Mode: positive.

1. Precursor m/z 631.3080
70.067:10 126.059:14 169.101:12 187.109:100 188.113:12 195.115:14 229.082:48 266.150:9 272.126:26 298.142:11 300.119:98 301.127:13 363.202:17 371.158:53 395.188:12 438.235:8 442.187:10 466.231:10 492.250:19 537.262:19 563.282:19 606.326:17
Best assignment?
Unassigned. RT 3.5 min.

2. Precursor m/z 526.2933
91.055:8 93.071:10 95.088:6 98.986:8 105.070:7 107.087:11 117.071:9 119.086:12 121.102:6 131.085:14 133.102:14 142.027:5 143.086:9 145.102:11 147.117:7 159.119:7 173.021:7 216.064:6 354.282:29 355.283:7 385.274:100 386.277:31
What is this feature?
Fragments are those of a lysophosphatidylethanolamine. Mass fits LPE 22:6, C27H44NO7P, as [M+H]+. RT 6.8 min.
Peak formulas, by exact mass: 91.055 C7H7+; 93.071 C7H9+; 105.070 C8H9+; 107.087 C8H11+; 117.071 C9H9+; 119.086 C9H11+; 121.102 C9H13+; 131.085 C10H11+; 133.102 C10H13+; 142.027 C2H9NO4P+; 143.086 C11H11+; 145.102 C11H13+; 147.117 C11H15+; 216.064 C5H15NO6P+; 354.282 C24H36NO+

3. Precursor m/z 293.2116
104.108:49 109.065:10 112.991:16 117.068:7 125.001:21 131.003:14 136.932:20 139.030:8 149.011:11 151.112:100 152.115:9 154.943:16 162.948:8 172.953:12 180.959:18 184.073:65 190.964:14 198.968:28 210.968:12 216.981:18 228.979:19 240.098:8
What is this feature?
Not annotated. RT 6.5 min.

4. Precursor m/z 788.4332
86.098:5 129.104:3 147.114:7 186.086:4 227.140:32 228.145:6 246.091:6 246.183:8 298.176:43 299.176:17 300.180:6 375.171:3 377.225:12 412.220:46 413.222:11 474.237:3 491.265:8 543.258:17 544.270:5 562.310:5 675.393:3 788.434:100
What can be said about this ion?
Unassigned. RT 4.0 min.

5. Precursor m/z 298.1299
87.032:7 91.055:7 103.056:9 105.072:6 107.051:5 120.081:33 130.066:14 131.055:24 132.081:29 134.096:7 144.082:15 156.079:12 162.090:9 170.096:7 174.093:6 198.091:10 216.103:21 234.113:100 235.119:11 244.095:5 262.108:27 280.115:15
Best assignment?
C14H20NO6+; most likely C14H19NO6 as [M+H]+. No structure assigned. Likely class: Carboxylic acids and derivatives. RT 0.6 min.
Peak formulas, by exact mass: 91.055 C7H7+; 103.056 C8H7+; 120.081 C8H10N+; 130.066 C9H8N+; 132.081 C9H10N+; 144.082 C10H10N+; 216.103 C13H14NO2+ (CH6O4 lost); 234.113 C13H16NO3+ (CH2O2 + H2O lost); 262.108 C14H16NO4+ (2 H2O lost)
Ranked candidates for C14H19NO6 [M+H]+: O=C(O)C(Cc1ccccc1)NCC1(O)OCC(O)C1O 0.28; O=CC(NC(Cc1ccccc1)C(=O)O)C(O)C(O)CO (in silico) 0.05; O=C(O)C(Cc1ccccc1)N=CC(O)C(O)C(O)CO (in silico) 0.03; something else 0.64

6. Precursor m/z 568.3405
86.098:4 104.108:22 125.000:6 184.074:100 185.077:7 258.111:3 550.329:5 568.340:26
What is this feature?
lysophosphatidylcholine; LPC 22:6; C30H50NO7P; [M+H]+. RT 6.8 min.
Peak formulas, by exact mass: 104.108 C5H14NO+; 125.000 C2H6O4P+; 184.074 C5H15NO4P+; 550.329 C30H49NO6P+ (H2O lost); 568.340 C30H51NO7P+ precursor

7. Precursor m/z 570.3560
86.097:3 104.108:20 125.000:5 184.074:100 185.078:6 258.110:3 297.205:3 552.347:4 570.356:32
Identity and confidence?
lysophosphatidylcholine; LPC 22:5; C30H52NO7P; [M+H]+. RT 7.0 min.
Peak formulas, by exact mass: 104.108 C5H14NO+; 125.000 C2H6O4P+; 184.074 C5H15NO4P+; 552.347 C30H51NO6P+ (H2O lost); 570.356 C30H53NO7P+ precursor

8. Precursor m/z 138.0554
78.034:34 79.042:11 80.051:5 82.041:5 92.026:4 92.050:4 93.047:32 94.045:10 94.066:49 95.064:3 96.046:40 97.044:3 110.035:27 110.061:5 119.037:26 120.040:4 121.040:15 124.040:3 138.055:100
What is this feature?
The ion is C7H8NO2+. Likely class: Pyridines and derivatives. RT 0.3 min.
Peak formulas, by exact mass: 78.034 C5H4N+ (C2H4O2 lost); 79.042 C5H5N+•; 92.050 C6H6N+ (CH2O2 lost); 94.066 C6H8N+ (CO2 lost); 110.061 C6H8NO+ (CO lost); 119.037 C7H5NO+•; 124.040 C6H6NO2+ (CH2 lost); 138.055 C7H8NO2+ precursor

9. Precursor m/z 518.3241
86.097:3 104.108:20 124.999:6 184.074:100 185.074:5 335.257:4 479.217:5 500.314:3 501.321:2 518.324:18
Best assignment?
Level 3: LPC 18:3 | C26H48NO7P | [M+H]+. The chain is known only by its carbons and double bonds. RT 6.5 min.
Peak formulas, by exact mass: 104.108 C5H14NO+; 184.074 C5H15NO4P+; 518.324 C26H49NO7P+ precursor

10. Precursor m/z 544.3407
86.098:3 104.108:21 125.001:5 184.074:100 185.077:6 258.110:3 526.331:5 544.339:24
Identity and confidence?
lysophosphatidylcholine; LPC 20:4; C28H50NO7P; [M+H]+. Double-bond position and branching are not determined. RT 6.8 min.
Peak formulas, by exact mass: 104.108 C5H14NO+; 125.001 C2H6O4P+; 184.074 C5H15NO4P+; 526.331 C28H49NO6P+ (H2O lost); 544.339 C28H51NO7P+ precursor

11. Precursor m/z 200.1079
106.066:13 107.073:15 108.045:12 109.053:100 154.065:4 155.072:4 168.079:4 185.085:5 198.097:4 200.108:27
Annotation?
C13H14NO+; most likely C13H13NO as [M+H]+. No structure assigned. Likely class: Benzene and substituted derivatives. RT 5.6 min.
Peak formulas, by exact mass: 106.066 C7H8N+ (C6H6O lost); 107.073 C7H9N+•; 108.045 C6H6NO+ (C7H8 lost); 109.053 C6H7NO+•; 200.108 C13H14NO+ precursor

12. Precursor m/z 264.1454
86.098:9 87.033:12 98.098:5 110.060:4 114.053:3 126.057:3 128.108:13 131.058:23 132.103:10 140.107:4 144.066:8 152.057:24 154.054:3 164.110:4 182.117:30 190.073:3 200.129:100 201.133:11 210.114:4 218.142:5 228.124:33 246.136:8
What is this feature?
C11H22NO6+; most likely C11H21NO6 as [M+H]+. No structure assigned. Likely class: Carboxylic acids and derivatives. RT 0.4 min.
Peak formulas, by exact mass: 110.060 C6H8NO+; 128.108 C7H14NO+; 132.103 C6H14NO2+; 144.066 C6H10NO3+; 200.129 C10H18NO3+ (CH2O2 + H2O lost); 228.124 C11H18NO4+ (2 H2O lost); 246.136 C11H20NO5+ (H2O lost)
Ranked candidates for C11H21NO6 [M+H]+: CC(C)CC(NCC(=O)C(O)C(O)CO)C(=O)O 0.19; CC(C)CC(NCC1(O)OCC(O)C1O)C(=O)O (in silico) 0.16; something else 0.65

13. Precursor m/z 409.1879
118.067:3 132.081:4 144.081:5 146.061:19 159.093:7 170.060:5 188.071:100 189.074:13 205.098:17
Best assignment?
The ion is C22H25N4O4+. Likely class: Indoles and derivatives. RT 0.9 min.
Peak formulas, by exact mass: 144.081 C10H10N+; 146.061 C9H8NO+; 159.093 C10H11N2+; 205.098 C11H13N2O2+
Ranked candidates for C11H12N2O2 [2M+H]+: Tryptophan, NC(Cc1c[nH]c2ccccc12)C(=O)O 0.30; something else 0.70

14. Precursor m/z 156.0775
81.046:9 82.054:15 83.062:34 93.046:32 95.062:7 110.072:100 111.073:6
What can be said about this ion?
Neutral formula C6H9N3O2 ([M+H]+); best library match histidine, SMILES C(c1cnc[nH]1)C(N)C(=O)O. (Organic acids and derivatives / Carboxylic acids and derivatives). RT 0.2 min.
Peak formulas, by exact mass: 81.046 C4H5N2+ (piece *Cc1cnc[nH]1); 83.062 C4H7N2+ (piece *Cc1cnc[nH]1); 93.046 C5H5N2+ (CH5NO2 lost); 95.062 C5H7N2+ (CH3NO2 lost); 110.072 C5H8N3+ histidine immonium

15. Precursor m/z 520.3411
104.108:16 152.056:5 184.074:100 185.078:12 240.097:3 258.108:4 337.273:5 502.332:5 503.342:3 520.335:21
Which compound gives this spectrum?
lysophosphatidylcholine; LPC 18:2; C26H50NO7P; [M+H]+. Double-bond position and branching are not determined. RT 6.8 min.
Peak formulas, by exact mass: 104.108 C5H14NO+; 184.074 C5H15NO4P+; 502.332 C26H49NO6P+ (H2O lost)

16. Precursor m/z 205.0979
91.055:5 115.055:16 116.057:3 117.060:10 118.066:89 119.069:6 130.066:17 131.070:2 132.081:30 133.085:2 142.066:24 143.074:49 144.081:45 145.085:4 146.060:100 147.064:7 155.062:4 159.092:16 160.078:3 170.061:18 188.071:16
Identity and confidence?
Putatively Tryptophan (C11H12N2O2, [M+H]+): NC(Cc1c[nH]c2ccccc12)C(=O)O. Compound class: Organoheterocyclic compounds > Indoles and derivatives. RT 0.9 min.
Peak formulas, by exact mass: 91.055 C7H7+; 115.055 C9H7+ (C2H6N2O2 lost); 118.066 C8H8N+ (piece *c1c[nH]c2ccccc12); 130.066 C9H8N+ indolylmethyl (quinolinium); 132.081 C9H10N+ (piece *Cc1c[nH]c2ccccc12); 142.066 C10H8N+ (CH5NO2 lost); 143.074 C10H9N+•; 144.081 C10H10N+ (CH3NO2 lost); 146.060 C9H8NO+ (C2H5NO lost); 159.092 C10H11N2+ tryptophan immonium; 170.061 C11H8NO+ (H2O + NH3 lost); 188.071 C11H10NO2+ (NH3 lost)

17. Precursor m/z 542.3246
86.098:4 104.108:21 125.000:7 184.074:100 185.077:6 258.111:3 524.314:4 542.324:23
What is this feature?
Level 3: LPC 20:5 | C28H48NO7P | [M+H]+. RT 6.5 min.
Peak formulas, by exact mass: 104.108 C5H14NO+; 125.000 C2H6O4P+; 184.074 C5H15NO4P+; 524.314 C28H47NO6P+ (H2O lost); 542.324 C28H49NO7P+ precursor

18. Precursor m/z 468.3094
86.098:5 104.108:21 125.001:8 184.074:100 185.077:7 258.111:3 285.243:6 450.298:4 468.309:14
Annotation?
Lipid: LPC 14:0 (C22H46NO7P, [M+H]+). The spectrum gives chain length, not branching or attachment site. RT 6.4 min.
Peak formulas, by exact mass: 104.108 C5H14NO+; 125.001 C2H6O4P+; 184.074 C5H15NO4P+; 285.243 C17H33O3+; 468.309 C22H47NO7P+ precursor

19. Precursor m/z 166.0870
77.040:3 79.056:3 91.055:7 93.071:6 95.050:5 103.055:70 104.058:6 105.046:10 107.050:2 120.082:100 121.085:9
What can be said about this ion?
Level 2: Phenylalanine | C9H11NO2 | [M+H]+ | NC(Cc1ccccc1)C(=O)O. Belongs to Organic acids and derivatives / Carboxylic acids and derivatives. RT 0.5 min.
Peak formulas, by exact mass: 79.056 C6H7+ (piece *c1ccccc1); 91.055 C7H7+ benzyl/tropylium; 93.071 C7H9+ (piece *Cc1ccccc1); 95.050 C6H7O+ (C3H5NO lost); 103.055 C8H7+ (CH5NO2 lost); 120.082 C8H10N+ phenylalanine immonium

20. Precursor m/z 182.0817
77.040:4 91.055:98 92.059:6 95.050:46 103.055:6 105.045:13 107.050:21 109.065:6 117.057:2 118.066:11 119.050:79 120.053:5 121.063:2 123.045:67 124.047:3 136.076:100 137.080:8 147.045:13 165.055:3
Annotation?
C9H11NO3, seen as [M+H]+. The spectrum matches Tyrosine, c1cc(O)ccc1CC(N)C(=O)O (MSI level 2). Stereochemistry is not determined. (Organic acids and derivatives > Carboxylic acids and derivatives). RT 0.3 min.
Peak formulas, by exact mass: 91.055 C7H7+ benzyl/tropylium; 95.050 C6H7O+ (piece *c1ccc(O)cc1); 103.055 C8H7+ (CH5NO3 lost); 107.050 C7H7O+ hydroxybenzyl; 109.065 C7H9O+ (piece *Cc1ccc(O)cc1); 118.066 C8H8N+ (CH2O2 + H2O lost); 119.050 C8H7O+ (CH5NO2 lost); 123.045 C7H7O2+ (C2H5NO lost); 136.076 C8H10NO+ tyrosine immonium; 147.045 C9H7O2+ (H2O + NH3 lost); 165.055 C9H9O3+ (NH3 lost)

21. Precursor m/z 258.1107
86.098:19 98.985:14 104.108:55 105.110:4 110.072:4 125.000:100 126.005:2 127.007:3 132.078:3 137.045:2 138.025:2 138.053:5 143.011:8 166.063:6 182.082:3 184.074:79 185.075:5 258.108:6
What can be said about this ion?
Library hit: Glycero-3-phosphocholine; C8H20NO6P; [M+H]+; C[N+](C)(C)CCOP(=O)([O-])OCC(O)CO. Belongs to Glycerophospholipids. RT 0.3 min.
Peak formulas, by exact mass: 86.098 C5H12N+; 98.985 H4O4P+; 104.108 C5H14NO+ choline; 125.000 C2H6O4P+; 166.063 C5H13NO3P+ (piece *P(=O)([O-])OCC[N+](C)(C)C); 184.074 C5H15NO4P+ phosphocholine head group; 258.108 C8H21NO6P+ precursor

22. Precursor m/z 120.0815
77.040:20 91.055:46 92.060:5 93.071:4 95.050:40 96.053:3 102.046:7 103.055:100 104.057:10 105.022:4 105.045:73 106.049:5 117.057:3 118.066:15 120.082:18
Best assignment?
The ion is C8H10N+. May be an in-source fragment. RT 0.5 min.
Peak formulas, by exact mass: 77.040 C6H5+ (C2H5N lost); 91.055 C7H7+ (CH3N lost); 103.055 C8H7+ (NH3 lost); 120.082 C8H10N+ precursor

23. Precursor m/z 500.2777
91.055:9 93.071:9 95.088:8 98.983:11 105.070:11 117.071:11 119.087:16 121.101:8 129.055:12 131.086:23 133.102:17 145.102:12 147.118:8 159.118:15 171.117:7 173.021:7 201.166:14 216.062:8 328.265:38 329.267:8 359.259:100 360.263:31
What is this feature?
Level 3: LPE 20:5 | C25H42NO7P | [M+H]+. RT 6.5 min.
Peak formulas, by exact mass: 91.055 C7H7+; 93.071 C7H9+; 105.070 C8H9+; 117.071 C9H9+; 119.087 C9H11+; 121.101 C9H13+; 129.055 C6H9O3+; 131.086 C10H11+; 133.102 C10H13+; 145.102 C11H13+; 147.118 C11H15+; 159.118 C12H15+; 171.117 C13H15+; 173.021 C3H10O6P+; 328.265 C22H34NO+; 359.259 C23H35O3+

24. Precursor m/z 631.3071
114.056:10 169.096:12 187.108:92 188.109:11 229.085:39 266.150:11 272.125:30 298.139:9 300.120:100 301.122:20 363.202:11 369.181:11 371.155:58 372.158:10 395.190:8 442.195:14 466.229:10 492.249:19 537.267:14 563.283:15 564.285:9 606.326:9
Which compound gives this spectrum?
Unassigned. RT 3.4 min.

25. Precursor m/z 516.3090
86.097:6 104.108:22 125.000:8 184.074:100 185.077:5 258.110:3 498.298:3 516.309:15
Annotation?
Lipid: LPC 18:4 (C26H46NO7P, [M+H]+). Double-bond position and branching are not determined. RT 6.3 min.
Peak formulas, by exact mass: 86.097 C5H12N+; 104.108 C5H14NO+; 125.000 C2H6O4P+; 184.074 C5H15NO4P+; 516.309 C26H47NO7P+ precursor

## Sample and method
Source given for the study: food metagenome
Mass spectrometer: maXis
Method: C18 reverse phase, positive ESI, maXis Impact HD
Extract: ethanol-water
Material: food
Dataset: GFOP - Food - Plate1-26;28
MassIVE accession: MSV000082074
